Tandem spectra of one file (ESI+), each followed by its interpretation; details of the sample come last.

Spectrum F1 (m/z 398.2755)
• 89.060|26 "C4H9O2+"
• 103.075|14 "C5H11O2+"
• 117.055|16 "C5H9O3+"
• 131.070|100 "C6H11O3+"
• 133.086|29 "C6H13O3+"
• 141.091|18 "C8H13O2+"
• 157.050|12 "C7H9O4+"
• 345.171|14
• 363.143|13
• 363.181|18
Ion C18H40NO8+, likely [M+NH4]+ of C18H36O8; structure open. Estimated probability 0.92. Eluted at 6.5 min.

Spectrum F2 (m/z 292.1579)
• 93.070|15 "C7H9+"
• 97.065|18 "C6H9O+"
• 107.086|18 "C8H11+"
• 135.117|67 "C10H15+"
• 143.089|22 "C8H15S+"
• 153.128|100 "C10H17O+"
• 171.138|23 "C10H19O2+"
• 221.154|30
• 239.164|18
• 275.131|46 "C13H23O4S+ (loss of NH3)"
The ion is C13H26NO4S+. Estimated probability 0.99. Eluted at 6.6 min.

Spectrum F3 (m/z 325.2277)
• 84.081|15 "C5H10N+"
• 86.097|100 "C5H12N+"
• 91.054|61 "C7H7+ benzyl/tropylium"
• 233.165|44 "C14H21N2O+ (loss of C7H8)"
• 307.155|2
• 325.228|46 "C21H29N2O+ precursor"
[M]+ of Denatonium (C21H29N2O); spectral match. CC[N+](CC)(CC(=O)Nc1c(C)cccc1C)Cc1ccccc1. Eluted at 6.7 min.

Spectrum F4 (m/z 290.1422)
• 81.070|18 "C6H9+"
• 91.054|9 "C7H7+"
• 105.070|13 "C8H9+"
• 107.086|26 "C8H11+"
• 109.101|100 "C8H13+"
• 123.117|10 "C9H15+"
• 133.101|47 "C10H13+"
• 151.112|27 "C10H15O+"
• 201.094|10 "C10H17O2S+ (loss of C3H7NO2)"
• 273.115|15 "C13H21O4S+ (loss of NH3)"
The ion is C13H24NO4S+. Class: Carboxylic acids and derivatives. Estimated probability 0.95. Eluted at 6.0 min.

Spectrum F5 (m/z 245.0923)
• 132.081|4 "C9H10N+"
• 171.092|6 "C11H11N2+ (loss of C2H2O3)"
• 173.107|7 "C11H13N2+ (loss of C2O3)"
• 199.087|3
• 201.102|100 "C12H13N2O+ (loss of CO2)"
• 227.082|7 "C13H11N2O2+ (loss of H2O)"
• 245.092|45 "C13H13N2O3+ precursor"
Ion C13H13N2O3+, likely [M+H]+ of C13H12N2O3; structure open. Estimated probability 0.75. Eluted at 6.2 min.

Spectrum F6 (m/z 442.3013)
• 87.044|100 "C4H7O2+"
• 89.060|11 "C4H9O2+"
• 95.049|4
• 113.060|8 "C6H9O2+"
• 117.091|4 "C6H13O2+"
• 131.070|35 "C6H11O3+"
• 133.086|6 "C6H13O3+"
• 175.097|7 "C8H15O4+"
• 219.123|21 "C10H19O5+"
• 307.175|15
Ion C20H44NO9+, likely [M+NH4]+ of C20H40O9; structure open. Estimated probability 0.96. Eluted at 6.0 min.

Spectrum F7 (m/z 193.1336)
• 81.070|4 "C6H9+"
• 100.076|91 "C5H10NO+ (loss of C6H7N)"
• 105.070|3
• 119.086|4 "C9H11+ (loss of C2H6N2O)"
• 120.044|5 "C7H6NO+ (loss of C4H11N)"
• 133.101|6 "C10H13+ (loss of CH4N2O)"
• 147.117|5
• 151.087|22 "C8H11N2O+ (loss of C3H6)"
• 175.112|4
• 193.134|100 "C11H17N2O+ precursor"
Ion C11H17N2O+, likely [M+H]+ of C11H16N2O; structure open. Estimated probability 0.91. Eluted at 6.8 min.

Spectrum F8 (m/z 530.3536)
• 87.044|100 "C4H7O2+"
• 89.060|24 "C4H9O2+"
• 95.049|7 "C6H7O+"
• 113.060|18 "C6H9O2+"
• 131.070|20 "C6H11O3+"
• 133.086|16 "C6H13O3+"
• 175.097|6 "C8H15O4+"
• 177.112|5 "C8H17O4+"
• 219.123|9 "C10H19O5+"
• 395.228|15
Ion C24H52NO11+, likely [M+NH4]+ of C24H48O11; structure open. Estimated probability 0.96. Eluted at 6.3 min.

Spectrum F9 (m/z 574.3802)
• 87.044|100 "C4H7O2+"
• 89.060|30 "C4H9O2+"
• 95.049|6 "C6H7O+"
• 113.060|21 "C6H9O2+"
• 131.070|15 "C6H11O3+"
• 133.086|22 "C6H13O3+"
• 157.086|6 "C8H13O3+"
• 175.097|9 "C8H15O4+"
• 177.112|6 "C8H17O4+"
• 439.254|9
Ion C26H56NO12+, likely [M+NH4]+ of C26H52O12; structure open. Estimated probability 0.97. Eluted at 6.5 min.
Structure candidates for C26H52O12 [M+NH4]+, most likely first: 0.11 CCCCOCCOCCOCCOCCOCCOCCOCCOCCOCCOCCOC(C)=O | 0.89 something else

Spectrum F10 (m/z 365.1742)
• 81.070|23 "C6H9+"
• 120.011|28 "C3H6NO2S+"
• 153.127|64 "C10H17O+"
• 198.149|37 "C11H20NO2+"
• 226.144|25 "C12H20NO3+"
• 228.160|65 "C12H22NO3+"
• 244.137|27 "C12H22NO2S+"
• 272.132|77 "C13H22NO3S+ (loss of C2H7NO3)"
• 284.132|27 "C14H22NO3S+ (loss of CH7NO3)"
• 347.163|100 "C15H27N2O5S+ (loss of H2O)"
Ion C15H29N2O6S+, likely [M+H]+ of C15H28N2O6S; structure open. Estimated probability 0.83. Eluted at 5.7 min.

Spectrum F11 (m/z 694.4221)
• 87.044|80 "C4H7O2+"
• 89.060|50 "C4H9O2+"
• 103.039|70 "C4H7O3+"
• 103.075|4 "C5H11O2+"
• 117.055|100 "C5H9O3+"
• 131.070|8 "C6H11O3+"
• 133.086|30 "C6H13O3+"
• 147.065|7 "C6H11O4+"
• 161.081|10 "C7H13O4+"
• 177.112|7 "C8H17O4+"
Ion C30H64NO16+, likely [M+NH4]+ of C30H60O16; structure open. Estimated probability 0.95. Eluted at 5.6 min.
Structure candidates, most likely first: 0.16 COCCOCCOCCOCCOCCOCCOCCOCCOCCOCCOCCOCCOCCOCC(=O)OC as [M+NH4]+ | 0.09 COC(=O)CCOCCOCCOCCOCCOCCOCCOCCOCCOCCOCCOCCOCCOCCO as [M+NH4]+ (in silico) | 0.03 NOCCOCCOCCOCCOCCOCCOCCOCCOCCOCCOCCOCCOCCOCCOCCO as [M+H]+ | 0.72 something else

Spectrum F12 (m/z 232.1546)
• 83.086|4 "C6H11+"
• 90.055|100 "C3H8NO2+"
• 97.065|6 "C6H9O+"
• 97.101|19 "C7H13+"
• 115.039|4
• 125.060|4
• 125.096|13 "C8H13O+"
• 154.123|6
• 182.118|3
• 214.144|13 "C11H20NO3+ (loss of H2O)"
Level 3: related to the [M+H]+ ion of 3-hydroxynonanoyl alanine, CCCCCCC(O)CC(=O)NC(C)C(=O)O, with -CH2 (-14.0157 Da). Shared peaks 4, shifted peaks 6. Ion C11H22NO4+, neutral C11H21NO4. Likely change: one CH2 fewer (demethylated form or lower homolog). The scaffold is a hypothesis. Eluted at 5.9 min.

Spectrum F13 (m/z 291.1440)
• 87.044|86 "C4H7O2+"
• 101.060|100 "C5H9O2+"
• 119.070|67 "C5H11O3+"
• 119.084|10
• 145.101|10 "C11H13+"
• 155.070|18 "C8H11O3+"
• 157.101|10 "C12H13+"
• 245.154|10
• 273.149|14
• 273.185|10
Ion C13H23O7+, likely [M+H]+ of C13H22O7; structure open. Estimated probability 0.96. Eluted at 6.4 min.

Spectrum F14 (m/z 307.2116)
• 81.070|11 "C6H9+"
• 85.101|17 "C6H13+"
• 95.086|12 "C7H11+"
• 111.044|12 "C6H7O2+"
• 113.096|19 "C7H13O+"
• 177.127|17 "C12H17O+"
• 193.159|50 "C13H21O+"
• 221.154|100 "C14H21O2+ (loss of CH10O4)"
• 239.164|17 "C14H23O3+ (loss of CH8O3)"
• 253.180|11 "C15H25O3+ (loss of 3 H2O)"
The ion is C15H31O6+. Another ion of the same compound would help confirm this. Estimated probability 0.96. Eluted at 5.9 min.

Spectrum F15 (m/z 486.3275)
• 87.044|100 "C4H7O2+"
• 89.060|19 "C4H9O2+"
• 95.049|5 "C6H7O+"
• 113.060|13 "C6H9O2+"
• 131.070|18 "C6H11O3+"
• 133.086|17 "C6H13O3+"
• 157.086|5 "C8H13O3+"
• 175.097|17 "C8H15O4+"
• 219.122|4 "C10H19O5+"
• 351.202|17
Ion C22H48NO10+, likely [M+NH4]+ of C22H44O10; structure open. Estimated probability 0.97. Eluted at 6.2 min.

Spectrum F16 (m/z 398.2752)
• 87.044|100 "C4H7O2+"
• 175.097|44 "C8H15O4+"
• 263.149|15
• 317.138|10
• 335.149|9
• 345.133|8
• 345.170|8
• 363.144|18
• 363.181|10
• 381.154|11
Ion C18H40NO8+, likely [M+NH4]+ of C18H36O8; structure open. Estimated probability 0.98. Eluted at 5.9 min.

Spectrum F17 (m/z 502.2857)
• 80.055|11
• 87.044|26 "C4H7O2+"
• 89.060|100 "C4H9O2+"
• 101.060|53 "C5H9O2+"
• 102.068|9
• 103.039|50 "C4H7O3+"
• 131.070|7 "C6H11O3+"
• 133.086|61 "C6H13O3+"
• 147.065|5 "C6H11O4+"
• 177.112|18 "C8H17O4+"
Ion C21H44NO12+, likely [M+NH4]+ of C21H40O12; structure open. Estimated probability 0.94. Eluted at 5.6 min.

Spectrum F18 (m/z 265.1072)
• 149.023|100 "C8H5O3+"
• 161.060|5 "C10H9O2+"
• 189.055|4 "C11H9O3+ (loss of C3H8O2)"
• 207.065|30 "C11H11O4+ (loss of C3H6O)"
• 265.107|22 "C14H17O5+ precursor"
The ion is C14H17O5+. Estimated probability 1.00. Eluted at 5.4 min.

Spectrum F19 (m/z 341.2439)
• 145.101|13 "C11H13+"
• 149.023|13 "C8H5O3+"
• 159.117|17 "C12H15+"
• 225.164|23 "C17H21+"
• 243.175|29 "C17H23O+ (loss of CH10N2O3)"
• 260.201|27 "C17H26NO+ (loss of CH7NO3)"
• 261.185|76 "C17H25O2+ (loss of CH8N2O2)"
• 278.212|58 "C17H28NO2+ (loss of CH5NO2)"
• 295.238|100 "C17H31N2O2+ (loss of CH2O2)"
• 305.223|14 "C18H29N2O2+ (loss of 2 H2O)"
The ion is C18H33N2O4+. Estimated probability 0.99. Eluted at 6.5 min.

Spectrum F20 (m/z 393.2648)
• 81.070|7 "C6H9+"
• 87.044|13 "C4H7O2+"
• 89.060|100
• 99.081|16 "C6H11O+"
• 133.086|59
• 143.107|4 "C8H15O2+"
• 177.112|12
• 239.148|5
• 244.093|11
• 283.174|4
Formula C23H36O5 ([M+H]+), rings plus double bonds: 6. No structure assigned. Eluted at 5.9 min.

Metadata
Source given for the study: environmental samples
Mass spectrometer: Q Exactive
Study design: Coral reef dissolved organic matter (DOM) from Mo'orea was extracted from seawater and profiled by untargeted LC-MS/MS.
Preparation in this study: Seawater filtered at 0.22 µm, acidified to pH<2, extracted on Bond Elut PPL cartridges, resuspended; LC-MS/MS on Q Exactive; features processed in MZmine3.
Material: seawater DOM (PPL extract)
Setting: coral reef, Mo'orea
Method: Q Exactive LC-MS/MS, PPL extract
Data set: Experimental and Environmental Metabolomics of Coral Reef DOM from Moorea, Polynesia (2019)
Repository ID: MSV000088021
